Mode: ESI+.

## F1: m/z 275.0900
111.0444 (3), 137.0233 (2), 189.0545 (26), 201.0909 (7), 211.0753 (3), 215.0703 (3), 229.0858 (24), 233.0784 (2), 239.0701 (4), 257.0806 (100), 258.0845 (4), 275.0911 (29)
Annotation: Ion C15H15O5+, likely [M+H]+ of C15H14O5; structure open. Estimated probability 0.97. RT = 1418 s.
Annotated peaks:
- 189.0545 = C11H9O3+ loss of C4H6O2
- 201.0909 = C13H13O2+ loss of C2H2O3
- 229.0858 = C14H13O3+ loss of CH2O2
- 257.0806 = C15H13O4+ loss of H2O
- 275.0911 = C15H15O5+ (precursor)

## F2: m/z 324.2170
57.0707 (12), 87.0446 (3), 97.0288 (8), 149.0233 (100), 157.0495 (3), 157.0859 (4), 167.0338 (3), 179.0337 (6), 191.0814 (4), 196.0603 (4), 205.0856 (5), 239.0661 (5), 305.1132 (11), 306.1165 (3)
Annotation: Ion C18H30NO4+, likely [M+NH4]+ of C18H26O4; structure open. Likely class: Benzene and substituted derivatives. Estimated probability 0.90. RT = 1422 s.
Annotated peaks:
- 57.0707 = C4H9+
- 97.0288 = C5H5O2+
- 149.0233 = C8H5O3+ loss of C10H25NO
- 157.0859 = C8H13O3+ loss of C10H17NO
- 196.0603 = C9H10NO4+ loss of C9H20

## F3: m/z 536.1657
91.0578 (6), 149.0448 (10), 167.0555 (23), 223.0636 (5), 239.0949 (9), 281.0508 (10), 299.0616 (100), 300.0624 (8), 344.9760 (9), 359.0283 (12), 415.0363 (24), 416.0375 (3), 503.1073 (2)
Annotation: Unassigned. RT = 1453 s

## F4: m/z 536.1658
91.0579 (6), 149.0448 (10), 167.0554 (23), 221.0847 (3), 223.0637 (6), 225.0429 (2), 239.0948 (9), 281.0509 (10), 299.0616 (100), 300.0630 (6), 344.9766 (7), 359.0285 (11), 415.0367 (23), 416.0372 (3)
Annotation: No annotation. RT = 1385 s

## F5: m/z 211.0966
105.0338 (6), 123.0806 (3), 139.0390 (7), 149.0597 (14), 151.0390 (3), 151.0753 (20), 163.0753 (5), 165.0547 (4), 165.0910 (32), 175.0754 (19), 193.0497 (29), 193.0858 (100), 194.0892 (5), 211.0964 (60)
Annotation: Ion C11H15O4+, likely [M+H]+ of C11H14O4; structure open. Estimated probability 0.95. RT = 1377 s.
Annotated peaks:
- 105.0338 = C7H5O+ loss of C4H10O3
- 139.0390 = C7H7O3+ loss of C4H8O
- 149.0597 = C9H9O2+ loss of C2H6O2
- 151.0753 = C9H11O2+ loss of C2H4O2
- 163.0753 = C10H11O2+ loss of CH4O2
- 165.0910 = C10H13O2+ loss of CH2O2
- 175.0754 = C11H11O2+ loss of 2 H2O
- 193.0858 = C11H13O3+ loss of H2O
- 211.0964 = C11H15O4+ (precursor)

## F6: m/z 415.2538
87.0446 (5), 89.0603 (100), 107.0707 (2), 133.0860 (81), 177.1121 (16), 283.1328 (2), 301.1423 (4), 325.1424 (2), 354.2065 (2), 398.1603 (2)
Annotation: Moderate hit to Nonaethylene glycol, OCCOCCOCCOCCOCCOCCOCCOCCOCCO; C18H38O10 as [M+H]+. The formula is firmer than the structure. Compound class: Organooxygen compounds. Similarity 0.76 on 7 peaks. RT = 1382 s.
Annotated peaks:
- 87.0446 = C4H7O2+
- 89.0603 = C4H9O2+
- 107.0707 = C4H11O3+
- 133.0860 = C6H13O3+
- 177.1121 = C8H17O4+

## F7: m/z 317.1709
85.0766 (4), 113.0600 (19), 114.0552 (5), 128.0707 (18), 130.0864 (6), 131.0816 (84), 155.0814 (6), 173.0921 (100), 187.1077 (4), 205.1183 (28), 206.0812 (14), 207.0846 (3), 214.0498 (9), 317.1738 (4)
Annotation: Ion C14H25N2O6+, likely [M+H]+ of C14H24N2O6; structure open. Likely class: Carboxylic acids and derivatives. Estimated probability 0.96. RT = 1356 s.
Annotated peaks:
- 113.0600 = C6H9O2+
- 114.0552 = C5H8NO2+
- 128.0707 = C6H10NO2+ loss of C8H15NO4
- 130.0864 = C6H12NO2+ loss of C8H13NO4
- 131.0816 = C5H11N2O2+ loss of C9H14O4
- 155.0814 = C7H11N2O2+ loss of C7H14O4
- 173.0921 = C7H13N2O3+ loss of C7H12O3
- 187.1077 = C8H15N2O3+ loss of C6H10O3
- 205.1183 = C8H17N2O4+ loss of C6H8O2
- 206.0812 = C11H12NO3+ loss of C3H13NO3
- 317.1738 = C14H25N2O6+ (precursor)
Candidates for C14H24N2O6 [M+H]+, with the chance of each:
- COC(=O)C(CCCN(O)C(=O)C=C(C)CCO)NC(C)=O (in silico), p=19%
- not listed, p=81%

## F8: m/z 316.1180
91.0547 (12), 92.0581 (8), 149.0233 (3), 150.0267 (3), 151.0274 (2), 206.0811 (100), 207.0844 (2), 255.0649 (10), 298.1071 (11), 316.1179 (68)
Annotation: Ion formula probably C17H18NO5+. Estimated probability 0.67. RT = 1427 s.
Annotated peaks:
- 91.0547 = C7H7+
- 206.0811 = C11H12NO3+ loss of C6H6O2
- 255.0649 = C15H11O4+ loss of C2H7NO
- 298.1071 = C17H16NO4+ loss of H2O
- 316.1179 = C17H18NO5+ (precursor)

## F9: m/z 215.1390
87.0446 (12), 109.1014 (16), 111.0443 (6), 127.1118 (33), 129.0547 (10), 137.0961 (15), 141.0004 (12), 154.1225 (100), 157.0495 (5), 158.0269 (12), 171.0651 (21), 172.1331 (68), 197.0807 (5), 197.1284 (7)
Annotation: Ion C10H19N2O3+, likely [M+H]+ of C10H18N2O3; structure open. Estimated probability 0.97. RT = 1424 s.
Annotated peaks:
- 87.0446 = C4H7O2+ loss of C6H12N2O
- 109.1014 = C8H13+ loss of C2H6N2O3
- 111.0443 = C6H7O2+ loss of C4H12N2O
- 127.1118 = C8H15O+ loss of C2H4N2O2
- 129.0547 = C6H9O3+ loss of C4H10N2
- 137.0961 = C9H13O+ loss of CH6N2O2
- 154.1225 = C9H16NO+ loss of CH3NO2
- 172.1331 = C9H18NO2+ loss of HNCO
- 197.1284 = C10H17N2O2+ loss of H2O

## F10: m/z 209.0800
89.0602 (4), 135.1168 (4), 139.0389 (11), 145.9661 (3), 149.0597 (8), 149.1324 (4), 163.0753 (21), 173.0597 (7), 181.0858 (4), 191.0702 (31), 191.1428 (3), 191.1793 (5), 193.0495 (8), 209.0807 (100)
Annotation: Ion formula probably C11H13O4+. Estimated probability 0.82. RT = 1330 s.
Annotated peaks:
- 89.0602 = C4H9O2+ loss of C7H4O2
- 139.0389 = C7H7O3+ loss of C4H6O
- 149.0597 = C9H9O2+ loss of C2H4O2
- 163.0753 = C10H11O2+ loss of CH2O2
- 173.0597 = C11H9O2+ loss of 2 H2O
- 181.0858 = C10H13O3+ loss of CO
- 191.0702 = C11H11O3+ loss of H2O
- 193.0495 = C10H9O4+ loss of CH4
- 209.0807 = C11H13O4+ (precursor)

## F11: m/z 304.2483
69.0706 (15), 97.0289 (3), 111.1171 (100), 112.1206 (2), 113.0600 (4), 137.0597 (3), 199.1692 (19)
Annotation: The ion is C16H34NO4+. Likely class: Carboxylic acids and derivatives. Estimated probability 1.00. RT = 1395 s.
Annotated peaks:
- 69.0706 = C5H9+
- 111.1171 = C8H15+ loss of C8H19NO4
- 199.1692 = C12H23O2+ loss of C4H11NO2

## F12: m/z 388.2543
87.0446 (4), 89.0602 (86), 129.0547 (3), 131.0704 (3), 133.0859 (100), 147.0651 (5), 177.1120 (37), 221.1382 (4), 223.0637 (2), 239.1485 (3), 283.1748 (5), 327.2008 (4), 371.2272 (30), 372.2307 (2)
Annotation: Best structure, with high confidence: Octaethylene glycol, OCCOCCOCCOCCOCCOCCOCCOCCO (C16H34O9, [M+NH4]+). Likely class: Organooxygen compounds. Estimated probability 0.90. RT = 1328 s.
Annotated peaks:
- 89.0602 = C4H9O2+
- 133.0859 = C6H13O3+
- 147.0651 = C6H11O4+
- 177.1120 = C8H17O4+
- 283.1748 = C12H27O7+ loss of C4H11NO2
- 327.2008 = C14H31O8+ loss of C2H7NO
- 371.2272 = C16H35O9+ loss of NH3
Candidates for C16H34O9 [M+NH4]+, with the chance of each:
- Octaethylene glycol, OCCOCCOCCOCCOCCOCCOCCOCCO, p=90%
- not listed, p=10%

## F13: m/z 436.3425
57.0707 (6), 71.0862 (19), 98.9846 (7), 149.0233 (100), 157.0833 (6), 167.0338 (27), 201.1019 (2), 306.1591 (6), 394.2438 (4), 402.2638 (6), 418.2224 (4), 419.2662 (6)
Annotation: Ion C26H46NO4+, likely [M+NH4]+ of C26H42O4; structure open. Likely class: Benzene and substituted derivatives. Estimated probability 0.90. RT = 1479 s.
Annotated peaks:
- 57.0707 = C4H9+
- 71.0862 = C5H11+
- 149.0233 = C8H5O3+
- 167.0338 = C8H7O4+
Candidates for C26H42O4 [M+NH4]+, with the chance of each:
- Dinonyl phthalate, CCCCCCCCCOC(=O)c1ccccc1C(=O)OCCCCCCCCC, p=11%
- Octyl decyl phthalate, CCCCCCCCCCOC(=O)c1ccccc1C(=O)OCCCCCCCC, p=5%
- 1-O-heptyl 2-O-undecyl benzene-1,2-dicarboxylate, CCCCCCCCCCCOC(=O)c1ccccc1C(=O)OCCCCCCC, p=4%
- bis(2-ethylheptyl) benzene-1,2-dicarboxylate, CCCCCC(CC)COC(=O)c1ccccc1C(=O)OCC(CC)CCCCC, p=3%
- not listed, p=77%

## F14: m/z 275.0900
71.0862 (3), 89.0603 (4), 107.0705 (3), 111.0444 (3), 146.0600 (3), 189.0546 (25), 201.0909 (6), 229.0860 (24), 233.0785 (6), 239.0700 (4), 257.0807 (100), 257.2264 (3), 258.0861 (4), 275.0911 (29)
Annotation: Ion C15H15O5+, likely [M+H]+ of C15H14O5; structure open. Estimated probability 0.96. RT = 1386 s.
Annotated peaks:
- 89.0603 = C4H9O2+ loss of C11H6O3
- 189.0546 = C11H9O3+ loss of C4H6O2
- 201.0909 = C13H13O2+ loss of C2H2O3
- 229.0860 = C14H13O3+ loss of CH2O2
- 239.0700 = C15H11O3+ loss of 2 H2O
- 257.0807 = C15H13O4+ loss of H2O
- 275.0911 = C15H15O5+ (precursor)

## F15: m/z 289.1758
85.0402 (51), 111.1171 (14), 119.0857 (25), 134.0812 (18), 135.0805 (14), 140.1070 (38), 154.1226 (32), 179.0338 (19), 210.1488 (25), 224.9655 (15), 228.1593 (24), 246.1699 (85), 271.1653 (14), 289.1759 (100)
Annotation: Ion formula probably C13H25N2O5+. Estimated probability 0.75. RT = 1447 s.
Annotated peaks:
- 85.0402 = C3H5N2O+
- 111.1171 = C8H15+ loss of C5H10N2O5
- 119.0857 = C9H11+ loss of C4H14N2O5
- 134.0812 = C5H12NO3+ loss of C8H13NO2
- 135.0805 = C9H11O+ loss of C4H14N2O4
- 140.1070 = C8H14NO+ loss of C5H11NO4
- 154.1226 = C9H16NO+ loss of C4H9NO4
- 210.1488 = C12H20NO2+ loss of CH5NO3
- 228.1593 = C12H22NO3+ loss of CH3NO2
- 246.1699 = C12H24NO4+ loss of HNCO
- 271.1653 = C13H23N2O4+ loss of H2O
- 289.1759 = C13H25N2O5+ (precursor)

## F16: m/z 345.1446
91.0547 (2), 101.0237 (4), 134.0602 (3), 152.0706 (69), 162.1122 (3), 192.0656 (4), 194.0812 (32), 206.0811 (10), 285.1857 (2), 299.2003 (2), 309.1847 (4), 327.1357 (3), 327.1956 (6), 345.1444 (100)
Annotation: The ion is C18H21N2O5+. Estimated probability 0.99. RT = 1403 s.
Annotated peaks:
- 101.0237 = C4H5O3+
- 134.0602 = C8H8NO+
- 152.0706 = C8H10NO2+ loss of C10H11NO3
- 192.0656 = C10H10NO3+ loss of C8H11NO2
- 194.0812 = C10H12NO3+ loss of C8H9NO2
- 206.0811 = C11H12NO3+ loss of C7H9NO2
- 327.1357 = C18H19N2O4+ loss of H2O
- 345.1444 = C18H21N2O5+ (precursor)

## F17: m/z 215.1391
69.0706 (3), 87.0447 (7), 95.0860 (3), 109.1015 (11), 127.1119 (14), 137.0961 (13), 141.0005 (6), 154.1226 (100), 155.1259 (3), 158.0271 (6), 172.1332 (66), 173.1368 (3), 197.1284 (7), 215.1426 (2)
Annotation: Ion C10H19N2O3+, likely [M+H]+ of C10H18N2O3; structure open. Estimated probability 0.98. RT = 1457 s.
Annotated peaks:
- 87.0447 = C4H7O2+ loss of C6H12N2O
- 109.1015 = C8H13+ loss of C2H6N2O3
- 127.1119 = C8H15O+ loss of C2H4N2O2
- 137.0961 = C9H13O+ loss of CH6N2O2
- 154.1226 = C9H16NO+ loss of CH3NO2
- 172.1332 = C9H18NO2+ loss of HNCO
- 197.1284 = C10H17N2O2+ loss of H2O

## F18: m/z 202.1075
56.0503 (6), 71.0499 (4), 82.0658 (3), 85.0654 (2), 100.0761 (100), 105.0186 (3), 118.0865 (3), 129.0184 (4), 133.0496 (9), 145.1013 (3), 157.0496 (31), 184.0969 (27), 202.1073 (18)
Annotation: Ion C9H16NO4+, likely [M+H]+ of C9H15NO4; structure open. Estimated probability 0.93. RT = 1300 s.
Annotated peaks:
- 56.0503 = C3H6N+ loss of C6H10O4
- 100.0761 = C5H10NO+ loss of C4H6O3
- 129.0184 = C5H5O4+ loss of C4H11N
- 133.0496 = C5H9O4+ loss of C4H7N
- 157.0496 = C7H9O4+ loss of C2H7N
- 184.0969 = C9H14NO3+ loss of H2O
- 202.1073 = C9H16NO4+ (precursor)
Candidates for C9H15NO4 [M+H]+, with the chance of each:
- 5-(3-oxobutanoylamino)pentanoic acid, CC(=O)CC(=O)NCCCCC(=O)O, p=10%
- not listed, p=90%

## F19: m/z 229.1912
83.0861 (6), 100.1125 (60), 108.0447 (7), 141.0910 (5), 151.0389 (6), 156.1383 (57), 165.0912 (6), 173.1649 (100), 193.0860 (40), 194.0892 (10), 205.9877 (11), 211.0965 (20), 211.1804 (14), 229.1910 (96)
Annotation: Ion C12H25N2O2+, likely [M+H]+ of C12H24N2O2; structure open. Likely class: Carboxylic acids and derivatives. Estimated probability 0.94. RT = 1466 s.
Annotated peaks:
- 83.0861 = C6H11+ loss of C6H14N2O2
- 100.1125 = C6H14N+ loss of C6H11NO2
- 108.0447 = C6H6NO+ loss of C6H19NO
- 141.0910 = C8H13O2+ loss of C4H12N2
- 156.1383 = C9H18NO+ loss of C3H7NO
- 173.1649 = C9H21N2O+ loss of C3H4O
- 211.1804 = C12H23N2O+ loss of H2O
- 229.1910 = C12H25N2O2+ (precursor)
Candidates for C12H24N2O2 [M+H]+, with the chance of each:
- N-[6-(propanoylamino)hexyl]propanamide, CCC(=O)NCCCCCCNC(=O)CC, p=53%
- not listed, p=47%

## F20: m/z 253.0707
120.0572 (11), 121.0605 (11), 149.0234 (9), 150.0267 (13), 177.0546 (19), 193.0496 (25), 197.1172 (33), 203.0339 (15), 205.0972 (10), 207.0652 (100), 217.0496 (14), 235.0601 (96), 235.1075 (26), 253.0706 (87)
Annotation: Ion C12H13O6+, likely [M+H]+ of C12H12O6; structure open. Estimated probability 0.97. RT = 1459 s.
Annotated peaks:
- 120.0572 = C8H8O+•
- 149.0234 = C8H5O3+ loss of C4H8O3
- 177.0546 = C10H9O3+ loss of C2H4O3
- 193.0496 = C10H9O4+ loss of C2H4O2
- 203.0339 = C11H7O4+ loss of CH6O2
- 207.0652 = C11H11O4+ loss of CH2O2
- 217.0496 = C12H9O4+ loss of 2 H2O
- 235.0601 = C12H11O5+ loss of H2O
- 253.0706 = C12H13O6+ (precursor)

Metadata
Sample origin: Aspergillus nidulans
Instrument: Q Exactive
Preparation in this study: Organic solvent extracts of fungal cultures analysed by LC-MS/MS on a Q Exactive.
This injection: genotype: wild type; strain: FGSC A4; extract: organic solvent extract
Title: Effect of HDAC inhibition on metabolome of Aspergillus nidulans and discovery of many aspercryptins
Tags: HDAC inhibition, natural products, Secondary Metabolites, aspercryptin, fellutamide
